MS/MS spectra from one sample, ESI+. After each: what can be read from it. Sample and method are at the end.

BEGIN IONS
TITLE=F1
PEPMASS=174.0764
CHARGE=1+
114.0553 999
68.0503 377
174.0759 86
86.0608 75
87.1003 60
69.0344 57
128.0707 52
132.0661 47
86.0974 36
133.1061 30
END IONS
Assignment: Composition C7H12NO4+; not identified further. Class: Carboxylic acids and derivatives. Estimated probability 1.00. RT = 8.3 min.
Fragment ions: 68.0503: C4H6N+ | 69.0344: C4H5O+ | 86.0608: C4H8NO+ (C3H4O3 lost) | 114.0553: C5H8NO2+ (C2H4O2 lost) | 128.0707: C6H10NO2+ (CH2O2 lost) | 132.0661: C5H10NO3+ (C2H2O lost) | 174.0759: C7H12NO4+ precursor

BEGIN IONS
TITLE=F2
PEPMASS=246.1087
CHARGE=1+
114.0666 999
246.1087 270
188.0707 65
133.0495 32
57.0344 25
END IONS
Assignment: Ion C9H16N3O5+, likely [M+H]+ of C9H15N3O5; structure open. Estimated probability 0.87. RT = 8.3 min.
Fragment ions: 114.0666: C4H8N3O+ | 246.1087: C9H16N3O5+ precursor

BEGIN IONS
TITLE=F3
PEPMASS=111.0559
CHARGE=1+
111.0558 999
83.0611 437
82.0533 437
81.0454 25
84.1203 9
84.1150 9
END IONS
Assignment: Composition C5H7N2O+; not identified further. Class: Azoles. Possibly formed in the source. Estimated probability 1.00. RT = 8.4 min.
Fragment ions: 81.0454: C4H5N2+ (CH2O lost) | 83.0611: C4H7N2+ (CO lost) | 111.0558: C5H7N2O+ precursor

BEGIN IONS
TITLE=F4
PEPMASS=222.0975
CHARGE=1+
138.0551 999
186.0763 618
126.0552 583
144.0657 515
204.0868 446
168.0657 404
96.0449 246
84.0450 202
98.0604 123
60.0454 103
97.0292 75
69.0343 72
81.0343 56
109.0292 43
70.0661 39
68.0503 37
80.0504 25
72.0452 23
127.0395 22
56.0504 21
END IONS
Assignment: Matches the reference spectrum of N-acetylglucosamine. Formula C8H15NO6, ion [M+H]+, structure CC(O)=NC1C(O)OC(CO)C(O)C1O. Alternative with the same formula: N-Acetyl-D-Mannosamine (CC(O)=NC(C=O)C(O)C(O)C(O)CO). (Organic oxygen compounds > Organooxygen compounds). RT = 8.4 min.
Fragment ions: 56.0504: C3H6N+ | 60.0454: C2H6NO+ | 68.0503: C4H6N+ | 69.0343: C4H5O+ | 70.0661: C4H8N+ | 72.0452: C3H6NO+ | 80.0504: C5H6N+ | 81.0343: C5H5O+ | 84.0450: C4H6NO+ | 96.0449: C5H6NO+ | 97.0292: C5H5O2+ | 98.0604: C5H8NO+ | 109.0292: C6H5O2+ | 126.0552: C6H8NO2+ (C2H8O4 lost) | 127.0395: C6H7O3+ (C2H9NO3 lost) | 138.0551: C7H8NO2+ (CH8O4 lost) | 144.0657: C6H10NO3+ (C2H6O3 lost) | 168.0657: C8H10NO3+ (3 H2O lost) | 186.0763: C8H12NO4+ (2 H2O lost) | 204.0868: C8H14NO5+ (H2O lost)

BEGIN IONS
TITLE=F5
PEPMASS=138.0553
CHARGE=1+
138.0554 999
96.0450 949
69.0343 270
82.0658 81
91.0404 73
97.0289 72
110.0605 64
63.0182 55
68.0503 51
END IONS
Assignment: Composition C7H8NO2+; not identified further. Possibly formed in the source. Estimated probability 1.00. RT = 8.4 min.
Fragment ions: 68.0503: C4H6N+ (C3H2O2 lost) | 69.0343: C4H5O+ (C3H3NO lost) | 82.0658: C5H8N+ (C2O2 lost) | 96.0450: C5H6NO+ (C2H2O lost) | 97.0289: C5H5O2+ (C2H3N lost) | 110.0605: C6H8NO+ (CO lost) | 138.0554: C7H8NO2+ precursor

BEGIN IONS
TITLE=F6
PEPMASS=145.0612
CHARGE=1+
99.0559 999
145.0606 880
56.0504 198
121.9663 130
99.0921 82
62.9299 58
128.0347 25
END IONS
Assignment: Composition C5H9N2O3+; not identified further. Class: Carboxylic acids and derivatives. Estimated probability 0.99. RT = 8.5 min.
Fragment ions: 56.0504: C3H6N+ (C2H3NO3 lost) | 99.0559: C4H7N2O+ (CH2O2 lost) | 145.0606: C5H9N2O3+ precursor
Chance of each structure for C5H8N2O3 [M+H]+: 0.15 2-oxo-1,3-diazinane-4-carboxylic acid, O=C1NCCC(C(=O)O)N1 | 0.07 5-methyl-2-oxoimidazolidine-4-carboxylic acid, CC1NC(=O)NC1C(=O)O | 0.04 NC1=NC(C(=O)O)CCO1 (in silico) | 0.03 CC1OC(N)=NC1C(=O)O (in silico) | 0.71 something else

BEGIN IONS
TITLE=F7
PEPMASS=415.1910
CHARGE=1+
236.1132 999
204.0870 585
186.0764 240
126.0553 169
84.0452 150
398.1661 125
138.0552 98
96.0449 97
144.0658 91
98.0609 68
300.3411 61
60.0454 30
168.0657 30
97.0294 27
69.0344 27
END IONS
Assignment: Composition C15H31N2O11+; not identified further. This ion alone may not settle the call. Estimated probability 0.91. RT = 8.5 min.
Fragment ions: 84.0452: C4H6NO+ | 96.0449: C5H6NO+ | 98.0609: C5H8NO+ | 126.0553: C6H8NO2+ | 138.0552: C7H8NO2+ | 144.0658: C6H10NO3+ | 186.0764: C8H12NO4+ | 204.0870: C8H14NO5+ | 236.1132: C9H18NO6+ | 398.1661: C15H28NO11+ (NH3 lost)

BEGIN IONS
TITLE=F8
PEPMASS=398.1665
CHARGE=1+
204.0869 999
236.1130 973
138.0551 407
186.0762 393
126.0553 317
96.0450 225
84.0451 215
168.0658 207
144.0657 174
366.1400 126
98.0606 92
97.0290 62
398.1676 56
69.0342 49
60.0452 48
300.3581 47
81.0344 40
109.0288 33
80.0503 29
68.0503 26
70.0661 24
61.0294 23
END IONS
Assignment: Composition C15H28NO11+; not identified further. Class: Organooxygen compounds. Estimated probability 1.00. RT = 8.5 min.
Fragment ions: 60.0452: C2H6NO+ | 69.0342: C4H5O+ | 81.0344: C5H5O+ | 84.0451: C4H6NO+ | 96.0450: C5H6NO+ | 97.0290: C5H5O2+ | 98.0606: C5H8NO+ | 126.0553: C6H8NO2+ | 138.0551: C7H8NO2+ | 144.0657: C6H10NO3+ | 168.0658: C8H10NO3+ | 186.0762: C8H12NO4+ | 204.0869: C8H14NO5+ | 236.1130: C9H18NO6+ | 366.1400: C14H24NO10+ (CH4O lost) | 398.1676: C15H28NO11+ precursor

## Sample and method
Source: Homo sapiens
Instrument: Thermo Q Exactive HF hybrid Orbitrap
Study design: Global polar stool metabolomics in children at high risk of peanut allergy, comparing those who developed peanut allergy with those who stayed tolerant. Stool was sampled in infancy and again in mid-childhood from the same children.
Clinical group: peanut allergic
Material: feces
Time: infancy
Sample: chromatography: HILIC; SeQuant ZIC-pHILIC (150 x 2.1 mm,5um); allergic infant: Allergic infant
Dataset: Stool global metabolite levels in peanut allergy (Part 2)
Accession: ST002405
